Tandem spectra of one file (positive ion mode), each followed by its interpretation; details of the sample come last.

spec = Spectrum(spectrum_id=1, precursor_mz=391.2077, charge_state="1+", msms=[(81.034, 32), (86.097, 77, "C5H12N+"), (96.044, 15), (98.096, 25), (99.044, 11), (114.055, 28), (116.071, 236, "C5H10NO2+"), (128.107, 30), (135.080, 11), (149.023, 142, "C8H5O3+"), (164.107, 202, "C10H14NO+"), (167.034, 11), (168.102, 16), (170.081, 67, "C8H12NO3+"), (194.081, 58, "C10H12NO3+ (loss of C7H19NO5)"), (194.118, 58, "C11H16NO2+ (loss of C6H15NO6)"), (196.133, 14), (203.023, 11), (210.113, 58, "C11H16NO3+ (loss of C6H15NO5)"), (212.128, 123, "C11H18NO3+ (loss of C6H13NO5)"), (213.135, 39), (214.144, 11), (227.023, 35), (229.155, 191, "C11H21N2O3+ (loss of C6H10O5)"), (230.139, 638, "C11H20NO4+ (loss of C6H11NO4)"), (242.102, 55, "C11H16NO5+ (loss of C6H15NO3)"), (248.149, 33), (260.113, 12), (275.110, 26), (307.165, 999, "C16H23N2O4+ (loss of CH8O4)"), (319.165, 10), (337.176, 98, "C17H25N2O5+ (loss of 3 H2O)"), (355.187, 980, "C17H27N2O6+ (loss of 2 H2O)"), (373.197, 234, "C17H29N2O7+ (loss of H2O)"), (391.208, 68, "C17H31N2O8+ (precursor)")])
-> Likely formula C17H30N2O8 ([M+H]+, ion C17H31N2O8+). Elutes at 270 s.
Chance of each structure for C17H30N2O8 [M+H]+: CC(C)CC(NCC(=O)C(O)C(O)C(O)CO)C(=O)N1CCCC1C(=O)O (in silico): 0.15; something else: 0.85

spec = Spectrum(spectrum_id=2, precursor_mz=370.1328, charge_state="1+", msms=[(83.049, 66, "C5H7O+"), (99.044, 23), (101.060, 71, "C5H9O2+"), (111.044, 440, "C6H7O2+"), (115.039, 24), (125.060, 103, "C7H9O2+"), (127.039, 22), (129.055, 453, "C6H9O3+"), (137.060, 18), (139.039, 23), (141.054, 20), (143.070, 999, "C7H11O3+"), (157.013, 119, "C6H5O5+"), (157.050, 19), (159.065, 46, "C7H11O4+"), (161.081, 44, "C7H13O4+"), (165.055, 63, "C9H9O3+"), (177.057, 21), (183.066, 25), (197.081, 67, "C10H13O4+ (loss of C3H11NO7)"), (211.061, 20), (239.055, 59, "C11H11O6+ (loss of C2H13NO5)"), (243.050, 46, "C10H11O7+ (loss of C3H13NO4)"), (257.066, 41, "C11H13O7+ (loss of C2H11NO4)"), (267.050, 79, "C12H11O7+ (loss of CH13NO4)"), (271.081, 61, "C12H15O7+ (loss of CH9NO4)"), (281.066, 228, "C13H13O7+ (loss of H11NO4)"), (285.060, 215, "C12H13O8+ (loss of CH11NO3)"), (289.092, 62, "C12H17O8+ (loss of CH7NO3)"), (299.076, 327, "C13H15O8+ (loss of H9NO3)"), (303.070, 99, "C12H15O9+ (loss of CH9NO2)"), (303.107, 46), (317.087, 294, "C13H17O9+ (loss of 2 H2O + NH3)"), (317.122, 18), (321.083, 40, "C12H17O10+ (loss of CH7NO)"), (335.097, 50, "C13H19O10+ (loss of H2O + NH3)")])
-> Likely formula C13H20O11 ([M+NH4]+, ion C13H24NO11+). Elutes at 271 s.

spec = Spectrum(spectrum_id=3, precursor_mz=231.0868, charge_state="1+", msms=[(85.029, 118, "C4H5O2+ (loss of C6H10O4)"), (95.013, 117, "C5H3O2+ (loss of C5H12O4)"), (97.029, 54, "C5H5O2+ (loss of C5H10O4)"), (103.039, 12), (113.023, 109, "C5H5O3+ (loss of C5H10O3)"), (123.008, 208), (129.055, 14), (141.018, 999, "C6H5O4+ (loss of C4H10O2)"), (159.029, 215, "C6H7O5+ (loss of C4H8O)"), (213.076, 11)])
-> Composition C10H15O6+; not identified further. Elutes at 272 s.

spec = Spectrum(spectrum_id=4, precursor_mz=306.1185, charge_state="1+", msms=[(97.029, 231, "C5H5O2+"), (99.044, 274, "C5H7O2+"), (100.039, 189, "C4H6NO2+"), (111.044, 196, "C6H7O2+ (loss of C6H13NO6)"), (114.091, 361, "C6H12NO+ (loss of C6H8O7)"), (115.039, 248, "C5H7O3+ (loss of C7H13NO5)"), (125.024, 178, "C6H5O3+ (loss of C6H15NO5)"), (129.055, 473, "C6H9O3+ (loss of C6H11NO5)"), (138.091, 340, "C8H12NO+ (loss of C4H8O7)"), (142.086, 999, "C7H12NO2+ (loss of C5H8O6)"), (143.034, 202, "C6H7O4+ (loss of C6H13NO4)"), (144.102, 187, "C7H14NO2+ (loss of C5H6O6)"), (156.102, 171, "C8H14NO2+ (loss of C4H6O6)"), (160.097, 180, "C7H14NO3+ (loss of C5H6O5)"), (166.086, 416, "C9H12NO2+ (loss of C3H8O6)"), (170.118, 245, "C9H16NO2+ (loss of C3H4O6)"), (182.081, 599, "C9H12NO3+ (loss of C3H8O5)"), (184.097, 584, "C9H14NO3+ (loss of C3H6O5)"), (188.093, 260), (192.065, 256, "C10H10NO3+ (loss of C2H10O5)"), (196.097, 251, "C10H14NO3+ (loss of C2H6O5)"), (197.129, 297), (200.092, 165, "C9H14NO4+ (loss of C3H6O4)"), (202.108, 180, "C9H16NO4+ (loss of C3H4O4)"), (210.076, 823, "C10H12NO4+ (loss of C2H8O4)"), (216.123, 390, "C10H18NO4+ (loss of C2H2O4)"), (228.087, 302, "C10H14NO5+ (loss of C2H6O3)"), (229.071, 809, "C10H13O6+ (loss of C2H7NO2)"), (242.102, 203, "C11H16NO5+ (loss of CH2O2 + H2O)"), (246.097, 518, "C10H16NO6+ (loss of C2H4O2)"), (256.083, 178, "C11H14NO6+ (loss of CH6O2)"), (260.113, 214, "C11H18NO6+ (loss of CH2O2)"), (271.081, 336, "C12H15O7+ (loss of H2O + NH3)"), (274.092, 917, "C11H16NO7+ (loss of CH4O)"), (289.092, 675, "C12H17O8+ (loss of NH3)"), (306.120, 430, "C12H20NO8+ (precursor)")])
-> Likely formula C12H19NO8 ([M+H]+, ion C12H20NO8+). Elutes at 273 s.

spec = Spectrum(spectrum_id=5, precursor_mz=352.1245, charge_state="1+", msms=[(83.049, 54, "C5H7O+"), (85.029, 31), (97.029, 15), (111.008, 111, "C5H3O3+"), (111.044, 403, "C6H7O2+"), (115.039, 47, "C5H7O3+"), (119.034, 39), (125.060, 15), (127.039, 37), (129.018, 140, "C5H5O4+"), (129.055, 999, "C6H9O3+"), (139.003, 65), (143.034, 148, "C6H7O4+"), (143.070, 81, "C7H11O3+"), (153.055, 34), (155.034, 36), (157.013, 34), (165.055, 31), (171.029, 448, "C7H7O5+ (loss of C6H15NO5)"), (171.065, 79, "C8H11O4+ (loss of C5H11NO6)"), (183.065, 68, "C9H11O4+ (loss of C4H11NO6)"), (189.039, 114, "C7H9O6+ (loss of C6H13NO4)"), (197.044, 15), (199.060, 90, "C9H11O5+ (loss of C4H11NO5)"), (201.075, 81, "C9H13O5+ (loss of C4H9NO5)"), (213.076, 16), (221.045, 31), (222.076, 29), (229.070, 47, "C10H13O6+ (loss of C3H9NO4)"), (239.055, 36), (253.070, 31), (257.066, 48, "C11H13O7+ (loss of C2H9NO3)"), (281.065, 45, "C13H13O7+ (loss of H9NO3)"), (285.061, 36), (299.076, 267, "C13H15O8+ (loss of 2 H2O + NH3)"), (317.087, 177, "C13H17O9+ (loss of H2O + NH3)")])
-> Likely formula C13H18O10 ([M+NH4]+, ion C13H22NO10+). Elutes at 273 s.

spec = Spectrum(spectrum_id=6, precursor_mz=294.1334, charge_state="1+", msms=[(83.049, 23), (86.097, 34), (91.054, 28), (99.044, 25), (101.060, 12), (103.054, 30), (105.070, 20), (107.050, 12), (111.044, 47, "C6H7O2+ (loss of C9H13NO3)"), (113.060, 26), (117.055, 16), (119.073, 122, "C8H9N+•"), (120.081, 252, "C8H10N+ (loss of C7H10O5)"), (127.063, 56), (128.071, 31), (129.055, 41, "C6H9O3+ (loss of C9H11NO2)"), (131.049, 32), (131.071, 14), (136.076, 17), (137.080, 21), (145.074, 50), (166.086, 55, "C9H12NO2+ (loss of C6H8O3)"), (170.097, 151, "C12H12N+ (loss of C3H8O5)"), (184.112, 30), (202.123, 57, "C13H16NO+ (loss of C2H4O4)"), (212.107, 58, "C14H14NO+ (loss of CH6O4)"), (230.118, 282, "C14H16NO2+ (loss of CH2O2 + H2O)"), (248.128, 999, "C14H18NO3+ (loss of CH2O2)"), (276.122, 132, "C15H18NO4+ (loss of H2O)"), (294.133, 380, "C15H20NO5+ (precursor)")])
-> Likely formula C15H19NO5 ([M+H]+, ion C15H20NO5+). Likely class: Carboxylic acids and derivatives. Elutes at 273 s.

spec = Spectrum(spectrum_id=7, precursor_mz=257.1001, charge_state="1+", msms=[(81.031, 22, "C3H6NaO+ (loss of C7H12O5)"), (83.049, 70, "C5H7O+ (loss of C5H11NaO5)"), (86.097, 6), (87.044, 16, "C4H7O2+ (loss of C6H11NaO4)"), (99.044, 13, "C5H7O2+ (loss of C5H11NaO4)"), (101.060, 23, "C5H9O2+ (loss of C5H9NaO4)"), (111.044, 289, "C6H7O2+ (loss of C4H11NaO4)"), (113.059, 16, "C6H9O2+ (loss of C4H9NaO4)"), (125.043, 6), (127.039, 14, "C6H7O3+ (loss of C4H11NaO3)"), (129.055, 308, "C6H9O3+ (loss of C4H9NaO3)"), (140.071, 6), (141.054, 6), (144.102, 7), (167.032, 225, "C6H8NaO4+ (loss of C4H10O2)"), (185.042, 18, "C6H10NaO5+ (loss of C4H8O)"), (194.053, 14), (197.081, 18, "C10H13O4+ (loss of H5NaO2)"), (197.128, 15), (222.048, 30), (229.155, 6), (239.092, 14), (239.140, 6), (240.058, 8), (257.100, 999, "C10H18NaO6+ (precursor)")])
-> Composition C10H18NaO6+; not identified further. Elutes at 274 s.

spec = Spectrum(spectrum_id=8, precursor_mz=410.1649, charge_state="1+", msms=[(81.034, 275, "C5H5O+"), (83.049, 59, "C5H7O+"), (85.029, 185, "C4H5O2+"), (97.029, 226, "C5H5O2+"), (99.044, 157, "C5H7O2+"), (101.023, 62, "C4H5O3+"), (101.060, 581, "C5H9O2+"), (109.029, 520, "C6H5O2+"), (111.044, 591, "C6H7O2+"), (120.081, 103), (123.008, 239), (127.039, 723, "C6H7O3+"), (129.018, 58, "C5H5O4+"), (129.055, 888, "C6H9O3+"), (141.018, 999, "C6H5O4+"), (145.050, 71, "C6H9O4+"), (157.014, 239, "C6H5O5+"), (159.029, 408, "C6H7O5+"), (169.050, 438, "C8H9O4+"), (180.102, 77, "C10H14NO2+"), (183.030, 57), (195.065, 209, "C10H11O4+"), (199.060, 187, "C9H11O5+"), (213.040, 101, "C9H9O6+ (loss of C7H19NO5)"), (213.076, 365, "C10H13O5+ (loss of C6H15NO6)"), (229.071, 280, "C10H13O6+ (loss of C6H15NO5)"), (231.086, 247, "C10H15O6+ (loss of C6H13NO5)"), (267.050, 97), (273.096, 79, "C12H17O7+ (loss of C4H11NO4)"), (285.060, 301), (285.093, 70), (303.071, 226), (309.096, 79, "C15H17O7+ (loss of CH11NO4)"), (339.107, 606, "C16H19O8+ (loss of H9NO3)"), (357.119, 933, "C16H21O9+ (loss of 2 H2O + NH3)"), (375.129, 349, "C16H23O10+ (loss of H2O + NH3)")])
-> Likely formula C16H24O11 ([M+NH4]+, ion C16H28NO11+). Elutes at 276 s.

spec = Spectrum(spectrum_id=9, precursor_mz=338.1448, charge_state="1+", msms=[(81.034, 94, "C5H5O+"), (83.049, 64, "C5H7O+"), (85.029, 109, "C4H5O2+"), (87.044, 86, "C4H7O2+"), (97.028, 265, "C5H5O2+"), (99.044, 69, "C5H7O2+"), (111.044, 707, "C6H7O2+"), (115.039, 485, "C5H7O3+"), (117.055, 118, "C5H9O3+"), (125.023, 206, "C6H5O3+"), (125.060, 146, "C7H9O2+"), (127.039, 161, "C6H7O3+"), (129.055, 711, "C6H9O3+"), (133.049, 116, "C5H9O4+"), (139.039, 784, "C7H7O3+ (loss of C6H17NO6)"), (141.055, 106, "C7H9O3+ (loss of C6H15NO6)"), (143.034, 73, "C6H7O4+ (loss of C7H17NO5)"), (143.070, 154, "C7H11O3+ (loss of C6H13NO6)"), (155.071, 53, "C8H11O3+ (loss of C5H13NO6)"), (157.014, 67, "C6H5O5+ (loss of C7H19NO4)"), (157.050, 634, "C7H9O4+ (loss of C6H15NO5)"), (159.065, 126, "C7H11O4+ (loss of C6H13NO5)"), (161.045, 143, "C6H9O5+ (loss of C7H15NO4)"), (165.055, 51, "C9H9O3+ (loss of C4H15NO6)"), (175.060, 101, "C7H11O5+ (loss of C6H13NO4)"), (183.065, 71, "C9H11O4+ (loss of C4H13NO5)"), (193.071, 117, "C7H13O6+ (loss of C6H11NO3)"), (211.060, 130, "C10H11O5+ (loss of C3H13NO4)"), (225.076, 88, "C11H13O5+ (loss of C2H11NO4)"), (229.071, 712, "C10H13O6+ (loss of C3H11NO3)"), (243.086, 167, "C11H15O6+ (loss of C2H9NO3)"), (271.081, 526, "C12H15O7+ (loss of CH9NO2)"), (285.060, 62), (285.097, 144, "C13H17O7+ (loss of 2 H2O + NH3)"), (289.092, 929, "C12H17O8+ (loss of CH7NO)"), (303.107, 999, "C13H19O8+ (loss of H2O + NH3)")])
-> Likely formula C13H20O9 ([M+NH4]+, ion C13H24NO9+). Elutes at 276 s.

spec = Spectrum(spectrum_id=10, precursor_mz=391.2076, charge_state="1+", msms=[(81.034, 41, "C5H5O+"), (85.029, 15), (86.097, 107, "C5H12N+"), (96.044, 13), (98.096, 16), (105.070, 15), (114.055, 41, "C5H8NO2+"), (116.071, 224, "C5H10NO2+"), (128.107, 63, "C7H14NO+"), (149.024, 230, "C8H5O3+"), (164.107, 182, "C10H14NO+"), (166.123, 17), (167.034, 16), (170.081, 39), (194.081, 46, "C10H12NO3+ (loss of C7H19NO5)"), (194.117, 107, "C11H16NO2+ (loss of C6H15NO6)"), (196.133, 14), (210.113, 41, "C11H16NO3+ (loss of C6H15NO5)"), (212.128, 111, "C11H18NO3+ (loss of C6H13NO5)"), (213.137, 12), (214.143, 14), (221.032, 10), (229.155, 180, "C11H21N2O3+ (loss of C6H10O5)"), (230.139, 695, "C11H20NO4+ (loss of C6H11NO4)"), (242.102, 46, "C11H16NO5+ (loss of C6H15NO3)"), (248.148, 14), (259.077, 14), (275.108, 13), (307.165, 999, "C16H23N2O4+ (loss of CH8O4)"), (319.165, 23), (337.176, 96, "C17H25N2O5+ (loss of 3 H2O)"), (355.187, 838, "C17H27N2O6+ (loss of 2 H2O)"), (373.198, 252, "C17H29N2O7+ (loss of H2O)"), (391.207, 94, "C17H31N2O8+ (precursor)")])
-> Likely formula C17H30N2O8 ([M+H]+, ion C17H31N2O8+). Likely class: Carboxylic acids and derivatives. Elutes at 276 s.
Chance of each structure for C17H30N2O8 [M+H]+: CC(C)CC(NCC(=O)C(O)C(O)C(O)CO)C(=O)N1CCCC1C(=O)O (in silico): 0.15; something else: 0.85

spec = Spectrum(spectrum_id=11, precursor_mz=203.0916, charge_state="1+", msms=[(85.029, 78, "C4H5O2+ (loss of C5H10O3)"), (85.065, 150, "C5H9O+ (loss of C4H6O4)"), (95.049, 12), (103.039, 25), (113.023, 399, "C5H5O3+ (loss of C4H10O2)"), (113.060, 143, "C6H9O2+ (loss of C3H6O3)"), (115.075, 13), (129.055, 18), (131.034, 999, "C5H7O4+ (loss of C4H8O)"), (131.070, 47, "C6H11O3+ (loss of C3H4O2)"), (143.070, 43, "C7H11O3+ (loss of C2H4O2)"), (185.081, 18), (203.091, 24, "C9H15O5+ (precursor)")])
-> Composition C9H15O5+; not identified further. Elutes at 276 s.

spec = Spectrum(spectrum_id=12, precursor_mz=352.1250, charge_state="1+", msms=[(83.013, 23), (83.049, 40, "C5H7O+"), (85.029, 30), (87.044, 24), (99.044, 23), (111.008, 94, "C5H3O3+"), (111.044, 327, "C6H7O2+"), (115.039, 40, "C5H7O3+"), (119.034, 38), (125.060, 22), (127.039, 22), (129.018, 149, "C5H5O4+"), (129.055, 999, "C6H9O3+"), (139.003, 51), (143.034, 131, "C6H7O4+"), (143.070, 36), (153.055, 33), (155.034, 32), (157.013, 29), (169.050, 19), (171.029, 420, "C7H7O5+ (loss of C6H15NO5)"), (171.065, 58, "C8H11O4+ (loss of C5H11NO6)"), (183.065, 85, "C9H11O4+ (loss of C4H11NO6)"), (189.039, 131, "C7H9O6+ (loss of C6H13NO4)"), (199.060, 70, "C9H11O5+ (loss of C4H11NO5)"), (201.076, 62, "C9H13O5+ (loss of C4H9NO5)"), (211.061, 24), (221.045, 23), (222.076, 24), (229.071, 121, "C10H13O6+ (loss of C3H9NO4)"), (239.055, 37), (257.066, 79, "C11H13O7+ (loss of C2H9NO3)"), (271.082, 23), (281.065, 33), (299.076, 208, "C13H15O8+ (loss of 2 H2O + NH3)"), (317.087, 181, "C13H17O9+ (loss of H2O + NH3)")])
-> Likely formula C13H18O10 ([M+NH4]+, ion C13H22NO10+). Elutes at 279 s.

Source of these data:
Organism: Serratia plymuthica
MS platform: Q-Exactive
Preparation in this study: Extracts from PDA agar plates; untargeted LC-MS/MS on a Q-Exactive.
Sample metadata: treatment: monoculture; medium: PDA agar
Project: Fusarium - Serratia Interaction
